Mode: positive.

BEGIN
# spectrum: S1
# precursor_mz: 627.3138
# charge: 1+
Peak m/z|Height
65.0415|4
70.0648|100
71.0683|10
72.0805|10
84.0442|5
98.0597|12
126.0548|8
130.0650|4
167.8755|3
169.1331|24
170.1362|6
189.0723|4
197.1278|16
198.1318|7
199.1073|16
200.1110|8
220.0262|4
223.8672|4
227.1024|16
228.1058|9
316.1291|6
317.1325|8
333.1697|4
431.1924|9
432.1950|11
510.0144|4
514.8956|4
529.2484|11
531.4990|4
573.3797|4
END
C31H43N6O8+; most likely C31H42N6O8 as [M+H]+. No structure assigned. Class: Polypeptides. (p = 0.94). Retention 396 s. Collision energy 35.
Fragment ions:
  333.1697: C20H21N4O+
  316.1291: C16H18N3O4+
  199.1073: C9H15N2O3+
  197.1278: C10H17N2O2+
  169.1331: C9H17N2O+
  126.0548: C6H8NO2+
  98.0597: C5H8NO+
  84.0442: C4H6NO+
  72.0805: C4H10N+
  70.0648: C4H8N+
Possible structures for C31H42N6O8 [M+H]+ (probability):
  CC(C)C(N)C(=O)N1CCCC1C(=O)N1CCCC1C(=O)NC(CCC(=O)O)C(=O)NC(Cc1c[nH]c2ccccc12)C(=O)O (in silico) (0.21)
  none of these (0.79)

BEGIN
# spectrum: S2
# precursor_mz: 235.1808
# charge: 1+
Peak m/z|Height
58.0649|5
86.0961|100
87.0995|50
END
C14H23N2O+; most likely C14H22N2O as [M+H]+. No structure assigned. Class: Benzene and substituted derivatives. (p = 0.99). Retention 391 s. Collision energy 35.
Fragment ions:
  86.0961: C5H12N+
  58.0649: C3H8N+

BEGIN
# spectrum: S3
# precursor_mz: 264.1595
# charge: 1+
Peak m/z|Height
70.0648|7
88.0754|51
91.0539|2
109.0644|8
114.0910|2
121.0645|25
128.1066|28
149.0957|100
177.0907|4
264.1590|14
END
Composition C15H22NO3+; not identified further. Class: Organooxygen compounds. (p = 1.00). Retention 399 s. Collision energy 35.
Fragment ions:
  264.1590: C15H22NO3+ (precursor)
  149.0957: C10H13O+
  128.1066: C7H14NO+
  121.0645: C8H9O+
  109.0644: C7H9O+
  88.0754: C4H10NO+
  70.0648: C4H8N+

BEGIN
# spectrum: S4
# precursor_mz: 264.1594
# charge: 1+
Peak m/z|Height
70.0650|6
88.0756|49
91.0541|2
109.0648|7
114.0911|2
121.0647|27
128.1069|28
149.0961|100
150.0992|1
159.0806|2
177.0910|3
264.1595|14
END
C15H22NO3+; most likely C15H21NO3 as [M+H]+. No structure assigned. Class: Organooxygen compounds. (p = 0.99). Retention 396 s. Collision energy 35.
Fragment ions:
  264.1595: C15H22NO3+ (precursor)
  149.0961: C10H13O+
  128.1069: C7H14NO+
  121.0647: C8H9O+
  109.0648: C7H9O+
  88.0756: C4H10NO+
  70.0650: C4H8N+
Possible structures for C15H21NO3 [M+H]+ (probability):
  1-(4-methoxyphenyl)-2-methyl-2-morpholin-4-ylpropan-1-one, COc1ccc(C(=O)C(C)(C)N2CCOCC2)cc1 (0.49)
  1-(3-methoxyphenyl)-2-methyl-2-morpholin-4-ylpropan-1-one, COc1cccc(C(=O)C(C)(C)N2CCOCC2)c1 (0.26)
  none of these (0.25)

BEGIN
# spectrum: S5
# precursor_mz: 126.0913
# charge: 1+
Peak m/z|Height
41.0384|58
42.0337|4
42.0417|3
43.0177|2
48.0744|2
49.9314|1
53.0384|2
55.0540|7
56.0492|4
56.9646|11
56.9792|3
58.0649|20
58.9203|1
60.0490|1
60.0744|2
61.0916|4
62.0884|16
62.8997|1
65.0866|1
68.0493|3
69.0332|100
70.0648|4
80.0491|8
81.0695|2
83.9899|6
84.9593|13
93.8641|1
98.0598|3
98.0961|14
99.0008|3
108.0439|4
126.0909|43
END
Composition C7H12NO+; not identified further. (p = 1.00). Retention 382 s. Collision energy 35.
Fragment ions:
  126.0909: C7H12NO+ (precursor)
  98.0961: C6H12N+
  80.0491: C5H6N+
  70.0648: C4H8N+
  69.0332: C4H5O+
  58.0649: C3H8N+
  55.0540: C4H7+
  42.0337: C2H4N+
  41.0384: C3H5+

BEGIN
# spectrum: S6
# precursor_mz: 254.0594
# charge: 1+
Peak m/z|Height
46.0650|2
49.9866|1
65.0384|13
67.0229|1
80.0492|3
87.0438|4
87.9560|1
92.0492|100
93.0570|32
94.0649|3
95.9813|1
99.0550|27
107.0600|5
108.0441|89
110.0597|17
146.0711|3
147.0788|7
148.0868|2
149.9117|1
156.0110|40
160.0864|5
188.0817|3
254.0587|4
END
Composition C10H12N3O3S+; not identified further. Class: Benzene and substituted derivatives. (p = 1.00). Retention 391 s. Collision energy 35.
Fragment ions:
  254.0587: C10H12N3O3S+ (precursor)
  160.0864: C9H10N3+
  156.0110: C6H6NO2S+
  110.0597: C6H8NO+
  108.0441: C6H6NO+
  107.0600: C6H7N2+
  99.0550: C4H7N2O+
  93.0570: C6H7N+•
  92.0492: C6H6N+
  65.0384: C5H5+

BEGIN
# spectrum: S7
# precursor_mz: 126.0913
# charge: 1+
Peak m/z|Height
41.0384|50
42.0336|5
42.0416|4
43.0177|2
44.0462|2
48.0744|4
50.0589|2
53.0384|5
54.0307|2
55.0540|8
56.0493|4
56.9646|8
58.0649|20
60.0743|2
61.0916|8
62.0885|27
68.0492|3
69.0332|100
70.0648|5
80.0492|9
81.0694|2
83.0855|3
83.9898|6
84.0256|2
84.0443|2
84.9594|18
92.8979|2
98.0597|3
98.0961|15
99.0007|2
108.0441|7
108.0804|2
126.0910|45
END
Composition C7H12NO+; not identified further. (p = 0.99). Retention 398 s. Collision energy 35.
Fragment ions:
  126.0910: C7H12NO+ (precursor)
  98.0961: C6H12N+
  80.0492: C5H6N+
  70.0648: C4H8N+
  69.0332: C4H5O+
  58.0649: C3H8N+
  56.0493: C3H6N+
  55.0540: C4H7+
  53.0384: C4H5+
  42.0336: C2H4N+
  41.0384: C3H5+
Possible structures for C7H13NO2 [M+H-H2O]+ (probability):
  N-(2-Hydroxypropyl)methacrylamide, C=C(C)C(=O)NCC(C)O (0.15)
  none of these (0.85)

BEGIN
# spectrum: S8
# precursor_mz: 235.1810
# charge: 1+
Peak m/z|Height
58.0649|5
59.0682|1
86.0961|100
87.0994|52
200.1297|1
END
C14H23N2O+; most likely C14H22N2O as [M+H]+. No structure assigned. Class: Benzene and substituted derivatives. (p = 0.99). Retention 386 s. Collision energy 35.
Fragment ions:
  86.0961: C5H12N+
  58.0649: C3H8N+

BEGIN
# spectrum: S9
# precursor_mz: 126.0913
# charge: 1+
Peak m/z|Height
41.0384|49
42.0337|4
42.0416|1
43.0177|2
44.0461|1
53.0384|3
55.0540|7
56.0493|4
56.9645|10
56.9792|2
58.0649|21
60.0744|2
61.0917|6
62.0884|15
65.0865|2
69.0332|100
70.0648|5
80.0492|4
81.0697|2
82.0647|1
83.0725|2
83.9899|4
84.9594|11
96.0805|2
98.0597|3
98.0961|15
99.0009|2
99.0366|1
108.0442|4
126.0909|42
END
Composition C7H12NO+; not identified further. May be an in-source fragment. (p = 1.00). Retention 390 s. Collision energy 35.
Fragment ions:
  126.0909: C7H12NO+ (precursor)
  98.0961: C6H12N+
  80.0492: C5H6N+
  70.0648: C4H8N+
  69.0332: C4H5O+
  58.0649: C3H8N+
  55.0540: C4H7+
  41.0384: C3H5+

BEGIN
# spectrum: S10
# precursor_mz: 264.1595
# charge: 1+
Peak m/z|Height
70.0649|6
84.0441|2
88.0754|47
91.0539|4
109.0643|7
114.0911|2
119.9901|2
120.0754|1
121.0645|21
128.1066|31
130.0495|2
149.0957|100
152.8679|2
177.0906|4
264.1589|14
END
Composition C15H22NO3+; not identified further. Class: Organooxygen compounds. (p = 1.00). Retention 389 s. Collision energy 35.
Fragment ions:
  264.1589: C15H22NO3+ (precursor)
  177.0906: C11H13O2+
  149.0957: C10H13O+
  128.1066: C7H14NO+
  121.0645: C8H9O+
  109.0643: C7H9O+
  88.0754: C4H10NO+
  70.0649: C4H8N+

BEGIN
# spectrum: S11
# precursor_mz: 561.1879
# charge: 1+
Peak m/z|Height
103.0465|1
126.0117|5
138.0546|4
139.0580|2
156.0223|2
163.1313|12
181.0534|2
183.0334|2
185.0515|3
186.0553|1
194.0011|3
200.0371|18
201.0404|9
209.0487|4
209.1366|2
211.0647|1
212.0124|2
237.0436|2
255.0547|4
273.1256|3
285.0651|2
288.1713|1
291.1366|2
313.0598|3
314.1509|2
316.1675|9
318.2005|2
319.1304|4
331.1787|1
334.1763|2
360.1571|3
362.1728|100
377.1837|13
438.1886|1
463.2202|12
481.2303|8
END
Not annotated. Retention 397 s. Collision energy 35.

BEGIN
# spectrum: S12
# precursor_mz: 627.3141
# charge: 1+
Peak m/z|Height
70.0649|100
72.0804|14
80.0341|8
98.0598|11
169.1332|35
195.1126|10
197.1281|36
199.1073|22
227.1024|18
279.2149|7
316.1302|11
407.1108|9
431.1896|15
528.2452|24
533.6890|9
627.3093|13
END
C31H43N6O8+; most likely C31H42N6O8 as [M+H]+. No structure assigned. Class: Polypeptides. (p = 0.99). Retention 400 s. Collision energy 35.
Fragment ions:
  627.3093: C31H43N6O8+ (precursor)
  407.1108: C23H19O7+
  279.2149: C14H31O5+
  199.1073: C9H15N2O3+
  197.1281: C10H17N2O2+
  195.1126: C10H15N2O2+
  169.1332: C9H17N2O+
  98.0598: C5H8NO+
  80.0341: CH6NO3+
  72.0804: C4H10N+
  70.0649: C4H8N+
Possible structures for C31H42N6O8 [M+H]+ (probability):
  CC(C)C(N)C(=O)N1CCCC1C(=O)N1CCCC1C(=O)NC(CCC(=O)O)C(=O)NC(Cc1c[nH]c2ccccc12)C(=O)O (in silico) (0.21)
  none of these (0.79)

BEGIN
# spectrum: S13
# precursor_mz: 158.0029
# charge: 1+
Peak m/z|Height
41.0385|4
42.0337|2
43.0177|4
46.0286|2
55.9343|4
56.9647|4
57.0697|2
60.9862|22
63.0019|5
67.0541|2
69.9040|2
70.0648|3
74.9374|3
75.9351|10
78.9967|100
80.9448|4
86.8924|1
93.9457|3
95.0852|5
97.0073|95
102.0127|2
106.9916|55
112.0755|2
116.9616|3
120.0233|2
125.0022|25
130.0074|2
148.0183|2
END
Unassigned. Retention 398 s. Collision energy 35.

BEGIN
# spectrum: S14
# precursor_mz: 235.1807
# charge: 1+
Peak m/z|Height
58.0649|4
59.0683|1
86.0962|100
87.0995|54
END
C14H23N2O+; most likely C14H22N2O as [M+H]+. No structure assigned. Class: Benzene and substituted derivatives. (p = 0.99). Retention 394 s. Collision energy 35.
Fragment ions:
  86.0962: C5H12N+
  58.0649: C3H8N+

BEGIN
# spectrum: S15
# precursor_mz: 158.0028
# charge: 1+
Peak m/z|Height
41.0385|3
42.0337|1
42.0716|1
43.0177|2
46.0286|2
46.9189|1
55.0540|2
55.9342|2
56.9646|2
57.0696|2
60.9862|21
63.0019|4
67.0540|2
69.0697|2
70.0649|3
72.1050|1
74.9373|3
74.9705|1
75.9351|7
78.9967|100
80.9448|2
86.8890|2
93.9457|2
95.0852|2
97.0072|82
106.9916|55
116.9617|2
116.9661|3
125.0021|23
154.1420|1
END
No annotation. Retention 387 s. Collision energy 35.

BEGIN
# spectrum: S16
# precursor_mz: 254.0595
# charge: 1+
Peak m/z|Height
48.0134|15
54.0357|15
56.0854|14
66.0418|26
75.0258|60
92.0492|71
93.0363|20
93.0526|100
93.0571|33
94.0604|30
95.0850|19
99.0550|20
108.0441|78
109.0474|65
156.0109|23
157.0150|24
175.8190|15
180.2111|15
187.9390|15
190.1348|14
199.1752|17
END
Composition C10H12N3O3S+; not identified further. Class: Benzene and substituted derivatives. (p = 1.00). Retention 395 s. Collision energy 35.
Fragment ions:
  156.0109: C6H6NO2S+
  108.0441: C6H6NO+
  99.0550: C4H7N2O+
  95.0850: C7H11+
  93.0571: C6H7N+•
  92.0492: C6H6N+
  75.0258: C3H7S+

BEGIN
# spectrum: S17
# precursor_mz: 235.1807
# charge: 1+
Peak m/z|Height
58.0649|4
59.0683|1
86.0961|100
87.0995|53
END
C14H23N2O+; most likely C14H22N2O as [M+H]+. No structure assigned. Class: Benzene and substituted derivatives. (p = 0.99). Retention 398 s. Collision energy 35.
Fragment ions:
  86.0961: C5H12N+

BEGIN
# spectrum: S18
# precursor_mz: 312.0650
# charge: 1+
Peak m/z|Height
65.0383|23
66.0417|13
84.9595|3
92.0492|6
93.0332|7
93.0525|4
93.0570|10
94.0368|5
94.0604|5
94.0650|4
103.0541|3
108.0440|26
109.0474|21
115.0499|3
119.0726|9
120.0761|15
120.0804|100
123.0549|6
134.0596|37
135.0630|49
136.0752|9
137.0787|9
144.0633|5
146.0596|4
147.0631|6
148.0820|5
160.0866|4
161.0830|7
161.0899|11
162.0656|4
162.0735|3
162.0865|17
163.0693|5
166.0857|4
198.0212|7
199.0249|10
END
Best ion formula, uncertain: C12H14N3O5S+. (p = 0.59). Retention 398 s. Collision energy 35.
Fragment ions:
  198.0212: C8H8NO3S+
  166.0857: C9H12NO2+
  162.0656: C8H8N3O+
  160.0866: C9H10N3+
  146.0596: C9H8NO+
  136.0752: C8H10NO+
  134.0596: C8H8NO+
  123.0549: C6H7N2O+
  120.0804: C8H10N+
  108.0440: C6H6NO+
  94.0650: C6H8N+
  93.0332: C6H5O+
  92.0492: C6H6N+
  65.0383: C5H5+
Possible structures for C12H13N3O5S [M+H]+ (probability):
  COc1cc(NS(=O)(=O)c2ccc(NC(C)=O)cc2)no1 (in silico) (0.12)
  N4-acetyl-5-hydroxysulfamethoxazole*, CC(=O)Nc1ccc(S(=O)(=O)Nc2cc(CO)on2)cc1 (0.04)
  none of these (0.84)

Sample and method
Species: Homo sapiens
Acquired on: Thermo Orbitrap Fusion Lumos Tribrid
Material: bone marrow serum
Treatment: CD19 CAR T cell therapy
Clinical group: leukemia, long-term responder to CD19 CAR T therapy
Method: reversed-phase positive
Time: day 28 after CAR T infusion
Sample: sample source: Bone marrow serum
Study: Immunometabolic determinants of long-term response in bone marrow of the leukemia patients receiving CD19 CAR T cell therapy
